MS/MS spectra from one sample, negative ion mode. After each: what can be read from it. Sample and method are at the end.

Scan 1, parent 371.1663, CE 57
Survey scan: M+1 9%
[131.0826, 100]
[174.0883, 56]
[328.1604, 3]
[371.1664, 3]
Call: The ion is C12H24N6NaO6-. Another ion of the same compound would help confirm this. Confidence 0.96. Elutes at 8.8 min.
Annotated peaks: 371.1664 C12H24N6NaO6- (precursor) | 174.0883 C6H12N3O3- | 131.0826 C5H11N2O2-

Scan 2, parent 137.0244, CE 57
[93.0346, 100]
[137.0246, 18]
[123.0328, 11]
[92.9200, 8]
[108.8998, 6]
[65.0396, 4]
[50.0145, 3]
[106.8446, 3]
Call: The ion is C7H5O3-. Confidence 1.00. Elutes at 1.5 min.
Annotated peaks: 137.0246 C7H5O3- (precursor) | 93.0346 C6H5O- loss of CO2

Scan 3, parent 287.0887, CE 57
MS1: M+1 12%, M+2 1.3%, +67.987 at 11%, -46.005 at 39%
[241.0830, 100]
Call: The ion is C11H15N2O7-. Likely class: Pyrimidine nucleosides. Confidence 1.00. Elutes at 2.6 min.
Annotated peaks: 241.0830 C10H13N2O5- loss of CH2O2

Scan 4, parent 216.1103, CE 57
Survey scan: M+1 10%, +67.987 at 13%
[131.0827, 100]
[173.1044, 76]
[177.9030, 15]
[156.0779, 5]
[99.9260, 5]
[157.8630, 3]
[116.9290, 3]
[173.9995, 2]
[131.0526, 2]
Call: Ion C7H14N5O3-, likely [M-H]- of C7H15N5O3; structure open. Likely class: Carboxylic acids and derivatives. Confidence 0.99. Elutes at 8.5 min.
Annotated peaks: 173.1044 C6H13N4O2- loss of HNCO | 156.0779 C6H10N3O2- loss of CH4N2O | 131.0827 C5H11N2O2- loss of C2H3N3O

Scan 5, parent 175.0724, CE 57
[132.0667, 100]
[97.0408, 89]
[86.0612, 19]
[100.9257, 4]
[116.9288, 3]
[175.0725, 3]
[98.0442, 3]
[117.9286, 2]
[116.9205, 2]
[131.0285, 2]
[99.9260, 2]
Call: Ion C6H11N2O4-, likely [M-H]- of C6H12N2O4; structure open. Confidence 0.96. Elutes at 7.8 min.
Possible structures for C6H12N2O4 [M-H]- (probability): 0.09 NC(=O)OCCCC(N)C(=O)O (in silico) | 0.05 5-(carbamoylamino)-2-hydroxypentanoic acid, NC(=O)NCCCC(O)C(=O)O (in silico) | 0.86 not listed
Annotated peaks: 175.0725 C6H11N2O4- (precursor) | 132.0667 C5H10NO3- loss of HNCO | 97.0408 C4H5N2O- loss of C2H6O3 | 86.0612 C4H8NO- loss of C2H3NO3

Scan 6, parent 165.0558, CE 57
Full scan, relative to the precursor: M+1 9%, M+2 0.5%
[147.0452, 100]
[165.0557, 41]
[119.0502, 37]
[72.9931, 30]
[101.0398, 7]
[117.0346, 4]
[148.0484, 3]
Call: C9H10O3, seen as [M-H]-. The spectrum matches 3-phenyllactic acid, O=C(O)C(O)Cc1ccccc1 (MSI level 2). Elutes at 1.9 min.
Annotated peaks: 165.0557 C9H9O3- (precursor) | 147.0452 C9H7O2- loss of H2O | 119.0502 C8H7O- loss of CH2O2 | 117.0346 C8H5O- loss of CH4O2 | 101.0398 C8H5- loss of CH2O2 + H2O | 72.9931 C2HO3- loss of C7H8

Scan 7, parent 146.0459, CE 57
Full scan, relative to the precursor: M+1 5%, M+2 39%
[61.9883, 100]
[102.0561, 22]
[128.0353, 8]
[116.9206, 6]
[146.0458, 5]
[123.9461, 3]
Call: The ion is C5H8NO4-. Confidence 1.00. Elutes at 8.7 min.
Annotated peaks: 146.0458 C5H8NO4- (precursor) | 128.0353 C5H6NO3- loss of H2O | 102.0561 C4H8NO2- loss of CO2

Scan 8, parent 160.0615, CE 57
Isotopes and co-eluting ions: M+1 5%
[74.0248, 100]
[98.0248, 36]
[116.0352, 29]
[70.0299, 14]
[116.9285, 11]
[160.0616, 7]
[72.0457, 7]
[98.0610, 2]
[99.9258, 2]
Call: C6H11NO4, [M-H]-, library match (level 2). SMILES CC(=O)NC(C(=O)O)C(C)O. Elutes at 7.4 min.
Annotated peaks: 160.0616 C6H10NO4- (precursor) | 116.0352 C4H6NO3- loss of C2H4O | 98.0248 C4H4NO2- loss of C2H6O2 | 74.0248 C2H4NO2- glycinate | 72.0457 C3H6NO- loss of C3H4O3 | 70.0299 C3H4NO- loss of C3H6O3

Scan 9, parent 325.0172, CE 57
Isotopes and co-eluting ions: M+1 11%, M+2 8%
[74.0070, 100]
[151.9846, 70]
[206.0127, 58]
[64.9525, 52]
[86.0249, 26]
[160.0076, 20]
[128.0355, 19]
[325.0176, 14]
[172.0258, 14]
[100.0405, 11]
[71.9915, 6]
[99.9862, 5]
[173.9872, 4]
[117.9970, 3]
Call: Ion C9H13N2O7S2-, likely [M-H]- of C9H14N2O7S2; structure open. Likely class: Carboxylic acids and derivatives. Confidence 0.99. Elutes at 8.4 min.
Possible structures for C9H14N2O7S2 [M-H]- (probability): 0.13 COC(=O)C(=O)NC(CSSCC(N)C(=O)O)C(=O)O (in silico) | 0.03 COC(=O)C(CSSCC(N)C(=O)O)NC(=O)C(=O)O (in silico) | 0.84 not listed
Annotated peaks: 325.0176 C9H13N2O7S2- (precursor) | 206.0127 C6H8NO5S- | 160.0076 C5H6NO3S- | 128.0355 C5H6NO3- | 100.0405 C4H6NO2- | 99.9862 C3H2NOS- | 86.0249 C3H4NO2- | 74.0070 C2H4NS- | 71.9915 C2H2NS- | 64.9525 HS2-

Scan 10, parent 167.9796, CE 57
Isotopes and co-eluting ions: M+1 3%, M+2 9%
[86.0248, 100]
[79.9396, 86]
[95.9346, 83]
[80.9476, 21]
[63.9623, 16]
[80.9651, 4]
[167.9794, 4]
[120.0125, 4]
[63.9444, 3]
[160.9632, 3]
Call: Ion formula probably C3H6NO3S2-. Likely class: Carboxylic acids and derivatives. Confidence 0.78. Elutes at 8.6 min.
Annotated peaks: 167.9794 C3H6NO3S2- (precursor) | 86.0248 C3H4NO2- loss of H2OS2 | 80.9651 HO3S- loss of C3H5NS | 80.9476 HOS2- loss of C3H5NO2

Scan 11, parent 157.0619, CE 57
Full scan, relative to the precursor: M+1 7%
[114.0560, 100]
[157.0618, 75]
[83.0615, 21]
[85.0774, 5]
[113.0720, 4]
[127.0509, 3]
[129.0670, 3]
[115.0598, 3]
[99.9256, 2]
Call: Ion C6H9N2O3-, likely [M-H]- of C6H10N2O3; structure open. Likely class: Carboxylic acids and derivatives. Confidence 0.90. Elutes at 8.8 min.
Possible structures for C6H10N2O3 [M-H]- (probability): 0.18 2-oxo-1,3-diazepane-4-carboxylic acid, O=C1NCCCC(C(=O)O)N1 | 0.09 1-formamidopyrrolidine-2-carboxylic acid, O=CNN1CCCC1C(=O)O (in silico) | 0.06 5-amino-2-isocyanatopentanoic acid, NCCCC(N=C=O)C(=O)O | 0.67 not listed
Annotated peaks: 157.0618 C6H9N2O3- (precursor) | 114.0560 C5H8NO2- loss of HNCO | 113.0720 C5H9N2O- loss of CO2 | 85.0774 C4H9N2- loss of C2O3 | 83.0615 C4H7N2- loss of C2H2O3

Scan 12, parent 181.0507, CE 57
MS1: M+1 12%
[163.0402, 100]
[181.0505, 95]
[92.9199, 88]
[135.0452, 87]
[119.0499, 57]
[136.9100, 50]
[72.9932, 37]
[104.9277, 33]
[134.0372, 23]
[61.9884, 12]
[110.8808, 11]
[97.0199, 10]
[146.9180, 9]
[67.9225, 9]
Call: The ion is C9H9O4-. Likely class: Phenylpropanoic acids. Confidence 1.00. Elutes at 3.8 min.
Annotated peaks: 181.0505 C9H9O4- (precursor) | 163.0402 C9H7O3- loss of H2O | 135.0452 C8H7O2- loss of CH2O2 | 134.0372 C8H6O2-• | 119.0499 C8H7O- loss of CH2O3 | 72.9932 C2HO3-

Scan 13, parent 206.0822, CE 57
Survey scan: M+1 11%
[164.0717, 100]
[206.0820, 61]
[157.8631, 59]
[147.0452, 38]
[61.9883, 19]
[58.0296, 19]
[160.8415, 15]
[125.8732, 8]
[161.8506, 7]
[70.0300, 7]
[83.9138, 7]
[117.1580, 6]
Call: The ion is C11H12NO3-. Likely class: Carboxylic acids and derivatives. Confidence 0.99. Elutes at 2.4 min.
Annotated peaks: 206.0820 C11H12NO3- (precursor) | 164.0717 C9H10NO2- loss of C2H2O | 147.0452 C9H7O2- loss of C2H5NO | 70.0300 C3H4NO- | 58.0296 C2H4NO-

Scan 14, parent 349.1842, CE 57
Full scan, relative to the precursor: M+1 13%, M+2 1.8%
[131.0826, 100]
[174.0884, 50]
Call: The ion is C12H25N6O6-. Confidence 0.98. Elutes at 8.8 min.
Annotated peaks: 174.0884 C6H12N3O3- | 131.0826 C5H11N2O2-

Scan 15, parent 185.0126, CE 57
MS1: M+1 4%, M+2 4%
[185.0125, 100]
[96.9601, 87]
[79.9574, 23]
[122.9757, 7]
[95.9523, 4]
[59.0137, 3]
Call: Ion C4H9O6S-, likely [M-H]- of C4H10O6S; structure open. Likely class: Organic sulfuric acids and derivatives. Confidence 1.00. Elutes at 3.9 min.
Possible structures for C4H10O6S [M-H]- (probability): 0.20 2-(2-hydroxyethoxy)ethyl hydrogen sulfate, O=S(=O)(O)OCCOCCO (in silico) | 0.80 not listed
Annotated peaks: 185.0125 C4H9O6S- (precursor) | 122.9757 C2H3O4S- loss of C2H6O2 | 96.9601 HO4S- loss of C4H8O2

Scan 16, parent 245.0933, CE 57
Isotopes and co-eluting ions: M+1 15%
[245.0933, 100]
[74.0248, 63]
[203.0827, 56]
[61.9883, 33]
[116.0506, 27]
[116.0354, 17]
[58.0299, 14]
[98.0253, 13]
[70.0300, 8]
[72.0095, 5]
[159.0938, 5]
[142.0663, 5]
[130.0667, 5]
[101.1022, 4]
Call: [M-H]- of N-Acetyltryptophan (C13H14N2O3); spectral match. N(C(C)=O)C(Cc1c[nH]c2ccccc12)C(=O)O. Class: Carboxylic acids and derivatives. Elutes at 2.6 min.
Annotated peaks: 245.0933 C13H13N2O3- (precursor) | 203.0827 C11H11N2O2- loss of C2H2O | 159.0938 C10H11N2- loss of C3H2O3 | 142.0663 C10H8N- | 130.0667 C9H8N- | 116.0506 C8H6N- | 116.0354 C4H6NO3- | 98.0253 C4H4NO2- | 74.0248 C2H4NO2- glycinate | 72.0095 C2H2NO2- | 70.0300 C3H4NO- | 58.0299 C2H4NO-

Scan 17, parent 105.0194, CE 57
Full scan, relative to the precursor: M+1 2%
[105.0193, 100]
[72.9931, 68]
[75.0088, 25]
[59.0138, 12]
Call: The ion is C3H5O4-. Confidence 1.00. Elutes at 8.2 min.
Annotated peaks: 105.0193 C3H5O4- (precursor) | 75.0088 C2H3O3- loss of CH2O | 72.9931 C2HO3- loss of CH4O | 59.0138 C2H3O2- loss of CH2O2

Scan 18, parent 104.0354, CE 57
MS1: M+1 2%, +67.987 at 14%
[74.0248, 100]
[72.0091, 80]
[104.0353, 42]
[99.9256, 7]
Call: The ion is C3H6NO3-. Likely class: Carboxylic acids and derivatives. Confidence 1.00. Elutes at 8.6 min.
Annotated peaks: 104.0353 C3H6NO3- (precursor) | 74.0248 C2H4NO2- loss of CH2O | 72.0091 C2H2NO2- loss of CH4O

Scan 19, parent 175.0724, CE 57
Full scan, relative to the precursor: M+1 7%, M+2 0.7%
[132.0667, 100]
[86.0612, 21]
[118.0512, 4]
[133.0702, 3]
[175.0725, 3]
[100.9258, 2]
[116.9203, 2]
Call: Ion C6H11N2O4-, likely [M-H]- of C6H12N2O4; structure open. Confidence 0.99. Elutes at 8.2 min.
Possible structures for C6H12N2O4 [M-H]- (probability): 0.09 NC(=O)OCCCC(N)C(=O)O (in silico) | 0.05 5-(carbamoylamino)-2-hydroxypentanoic acid, NC(=O)NCCCC(O)C(=O)O (in silico) | 0.86 not listed
Annotated peaks: 175.0725 C6H11N2O4- (precursor) | 132.0667 C5H10NO3- loss of HNCO | 118.0512 C4H8NO3- loss of C2H3NO | 86.0612 C4H8NO- loss of C2H3NO3

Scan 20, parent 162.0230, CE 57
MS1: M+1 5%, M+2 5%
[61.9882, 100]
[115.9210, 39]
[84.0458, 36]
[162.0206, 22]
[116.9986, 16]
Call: The ion is C5H8NO3S-. Likely class: Carboxylic acids and derivatives. Confidence 0.99. Elutes at 5.5 min.
Annotated peaks: 84.0458 C4H6NO- loss of CH2O2S

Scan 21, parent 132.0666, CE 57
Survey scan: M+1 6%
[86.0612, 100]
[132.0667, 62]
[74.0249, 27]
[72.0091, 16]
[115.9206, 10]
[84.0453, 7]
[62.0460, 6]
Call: The ion is C5H10NO3-. Likely class: Carboxylic acids and derivatives. Confidence 1.00. Elutes at 7.8 min.
Annotated peaks: 132.0667 C5H10NO3- (precursor) | 86.0612 C4H8NO- loss of CH2O2 | 84.0453 C4H6NO- loss of CH4O2 | 74.0249 C2H4NO2- loss of C3H6O | 72.0091 C2H2NO2- loss of C3H8O

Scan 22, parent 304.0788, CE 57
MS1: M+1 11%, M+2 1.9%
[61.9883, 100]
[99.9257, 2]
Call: Formula only (level 4): ion C10H14N3O8-; adduct uncertain. Elutes at 2.5 min.

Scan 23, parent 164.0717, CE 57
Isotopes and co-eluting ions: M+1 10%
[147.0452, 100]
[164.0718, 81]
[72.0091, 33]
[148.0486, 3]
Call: [M-H]- of C9H11NO2: Phenylalanine, NC(Cc1ccccc1)C(=O)O. Confidence 0.97. Elutes at 6.8 min.
Possible structures for C9H11NO2 [M-H]- (probability): 0.97 Phenylalanine, NC(Cc1ccccc1)C(=O)O | 0.03 not listed
Annotated peaks: 164.0718 C9H10NO2- (precursor) | 147.0452 C9H7O2- loss of NH3 | 72.0091 C2H2NO2- loss of C7H8

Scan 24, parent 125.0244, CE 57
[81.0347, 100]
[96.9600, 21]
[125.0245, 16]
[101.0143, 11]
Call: Ion C6H5O3-, likely [M-H]- of C6H6O3; structure open. Confidence 0.97. Elutes at 1.4 min.
Possible structures for C6H6O3 [M-H]- (probability): 0.27 4-Hydroxy-6-methyl-2-pyrone, Cc1cc(O)cc(=O)o1 | 0.03 Cc1cc(=O)cc(O)o1 | 0.03 4-hydroxy-5-methylpyran-2-one, Cc1coc(=O)cc1O | 0.67 not listed
Annotated peaks: 125.0245 C6H5O3- (precursor) | 81.0347 C5H5O- loss of CO2

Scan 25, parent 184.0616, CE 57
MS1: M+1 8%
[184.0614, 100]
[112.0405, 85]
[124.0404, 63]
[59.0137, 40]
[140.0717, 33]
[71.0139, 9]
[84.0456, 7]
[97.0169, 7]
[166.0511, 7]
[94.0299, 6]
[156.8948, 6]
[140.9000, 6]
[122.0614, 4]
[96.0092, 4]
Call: The ion is C8H10NO4-. Confidence 1.00. Elutes at 1.7 min.
Annotated peaks: 184.0614 C8H10NO4- (precursor) | 166.0511 C8H8NO3- loss of H2O | 140.0717 C7H10NO2- loss of CO2 | 124.0404 C6H6NO2- loss of C2H4O2 | 122.0614 C7H8NO- loss of CH2O3 | 112.0405 C5H6NO2- loss of C3H4O2 | 96.0092 C4H2NO2- loss of C4H8O2 | 94.0299 C5H4NO- loss of C3H6O3 | 84.0456 C4H6NO- | 71.0139 C3H3O2- | 59.0137 C2H3O2-

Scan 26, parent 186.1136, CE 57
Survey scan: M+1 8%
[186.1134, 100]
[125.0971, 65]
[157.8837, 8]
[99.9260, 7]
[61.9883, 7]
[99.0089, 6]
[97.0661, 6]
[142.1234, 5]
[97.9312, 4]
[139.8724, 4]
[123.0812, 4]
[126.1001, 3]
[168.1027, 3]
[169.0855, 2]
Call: The ion is C9H16NO3-. Confidence 1.00. Elutes at 1.6 min.
Annotated peaks: 186.1134 C9H16NO3- (precursor) | 142.1234 C8H16NO- loss of CO2 | 125.0971 C8H13O- loss of CH3NO2 | 123.0812 C8H11O- loss of CH5NO2 | 99.0089 C4H3O3- loss of C5H13N | 97.0661 C6H9O- loss of C3H7NO2

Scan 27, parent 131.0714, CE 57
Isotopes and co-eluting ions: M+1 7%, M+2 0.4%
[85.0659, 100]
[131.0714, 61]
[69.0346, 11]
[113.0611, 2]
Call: The ion is C6H11O3-. Confidence 1.00. Elutes at 1.7 min.
Annotated peaks: 131.0714 C6H11O3- (precursor) | 85.0659 C5H9O- loss of CH2O2 | 69.0346 C4H5O- loss of C2H6O2

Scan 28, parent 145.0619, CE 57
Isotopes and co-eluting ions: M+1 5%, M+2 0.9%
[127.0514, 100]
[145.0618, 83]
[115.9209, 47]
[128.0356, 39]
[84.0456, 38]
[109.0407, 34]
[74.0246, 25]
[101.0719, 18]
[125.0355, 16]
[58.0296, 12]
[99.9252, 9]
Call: Putatively Glutamine (C5H10N2O3, [M-H]-): O=C(O)C(N)CCC(=N)O Could also be Ala-gly (CC(N)C(O)=NCC(=O)O). Compound class: Organic acids and derivatives > Carboxylic acids and derivatives. Elutes at 8.6 min.
Annotated peaks: 145.0618 C5H9N2O3- (precursor) | 128.0356 C5H6NO3- loss of NH3 | 127.0514 C5H7N2O2- loss of H2O | 109.0407 C5H5N2O- loss of 2 H2O | 101.0719 C4H9N2O- loss of CO2 | 84.0456 C4H6NO- loss of CH3NO2 | 74.0246 C2H4NO2- loss of C3H5NO | 58.0296 C2H4NO- loss of C3H5NO2

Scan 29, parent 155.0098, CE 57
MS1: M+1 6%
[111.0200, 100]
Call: Ion C5H3N2O4-, likely [M-H]- of C5H4N2O4; structure open. Confidence 0.98. Elutes at 7.3 min.
Possible structures for C5H4N2O4 [M-H]- (probability): 0.16 Orotic acid, O=C(O)c1cc(O)nc(O)n1 | 0.06 1H-pyrazole-3,5-dicarboxylic acid, O=C(O)c1cc(C(=O)O)[nH]n1 | 0.78 not listed
Annotated peaks: 111.0200 C4H3N2O2- loss of CO2

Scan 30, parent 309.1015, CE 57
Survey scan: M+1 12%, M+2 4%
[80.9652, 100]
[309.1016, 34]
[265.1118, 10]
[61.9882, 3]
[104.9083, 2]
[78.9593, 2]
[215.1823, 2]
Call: Ion C12H21O7S-, likely [M-H]- of C12H22O7S; structure open. Likely class: Fatty Acyls. Confidence 0.99. Elutes at 5.6 min.
Annotated peaks: 309.1016 C12H21O7S- (precursor) | 265.1118 C11H21O5S- loss of CO2 | 80.9652 HO3S-

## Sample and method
Species named by the depositors: Eggerthella lenta
MS platform: Thermo Q Exactive HF hybrid Orbitrap
Sample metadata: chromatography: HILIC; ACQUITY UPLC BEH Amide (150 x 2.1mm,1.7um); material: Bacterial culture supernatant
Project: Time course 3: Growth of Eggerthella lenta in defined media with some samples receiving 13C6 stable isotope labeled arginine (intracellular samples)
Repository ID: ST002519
